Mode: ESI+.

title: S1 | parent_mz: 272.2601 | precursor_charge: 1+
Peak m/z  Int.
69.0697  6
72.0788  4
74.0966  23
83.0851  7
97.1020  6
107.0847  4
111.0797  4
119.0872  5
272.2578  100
Composition C16H34NO2+; not identified further. Likely class: Fatty Acyls. Estimated probability 0.95. Elutes at 4.4 min.
Possible structures (probability): 12-(diethylamino)dodecanoic acid, CCN(CC)CCCCCCCCCCCC(=O)O as [M+H]+ (30%); CC[N+](C)(C)CCCCCCCCCCCC(=O)O as [M]+ (in silico) (3%); other (67%)

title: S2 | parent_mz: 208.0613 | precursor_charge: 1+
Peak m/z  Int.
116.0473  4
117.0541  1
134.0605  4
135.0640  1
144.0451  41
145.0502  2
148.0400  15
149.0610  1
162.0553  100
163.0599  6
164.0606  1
C10H10NO4+; most likely C10H9NO4 as [M+H]+. No structure assigned. Likely class: Indoles and derivatives. Estimated probability 1.00. Elutes at 2.3 min.
Possible structures for C10H9NO4 [M+H]+ (probability): 2-(7-hydroxy-2-oxo-1,3-dihydroindol-3-yl)acetic acid, O=C(O)CC1C(=O)Nc2c(O)cccc21 (14%); 2-(6-hydroxy-2-oxo-1,3-dihydroindol-3-yl)acetic acid, O=C(O)CC1C(=O)Nc2cc(O)ccc21 (5%); 2-(5-hydroxy-2-oxo-1,3-dihydroindol-3-yl)acetic acid, O=C(O)CC1C(=O)Nc2ccc(O)cc21 (in silico) (3%); other (78%)

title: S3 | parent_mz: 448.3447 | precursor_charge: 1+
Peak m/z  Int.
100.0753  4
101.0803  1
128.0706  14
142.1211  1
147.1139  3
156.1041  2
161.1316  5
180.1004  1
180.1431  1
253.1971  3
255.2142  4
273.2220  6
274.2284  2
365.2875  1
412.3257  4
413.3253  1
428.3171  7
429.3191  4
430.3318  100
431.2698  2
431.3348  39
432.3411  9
Composition C27H46NO4+; not identified further. Likely class: Steroids and steroid derivatives. Estimated probability 1.00. Elutes at 4.4 min.

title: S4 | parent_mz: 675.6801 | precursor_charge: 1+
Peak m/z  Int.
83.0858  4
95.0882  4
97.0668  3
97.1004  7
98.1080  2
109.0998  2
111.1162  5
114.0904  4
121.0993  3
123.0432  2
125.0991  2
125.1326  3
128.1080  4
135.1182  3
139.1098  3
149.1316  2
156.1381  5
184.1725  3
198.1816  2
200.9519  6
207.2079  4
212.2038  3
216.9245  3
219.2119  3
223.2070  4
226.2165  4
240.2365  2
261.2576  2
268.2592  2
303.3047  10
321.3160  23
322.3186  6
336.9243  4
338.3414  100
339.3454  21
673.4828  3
Composition C44H87N2O2+; not identified further. Likely class: Fatty Acyls. Estimated probability 0.99. Elutes at 9.9 min.

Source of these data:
Organism or sample type: Homo sapiens
Instrument: maXis
Material: feces
Clinical group: healthy
Study: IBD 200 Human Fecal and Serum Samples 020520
Keywords: human, fecal, IBD
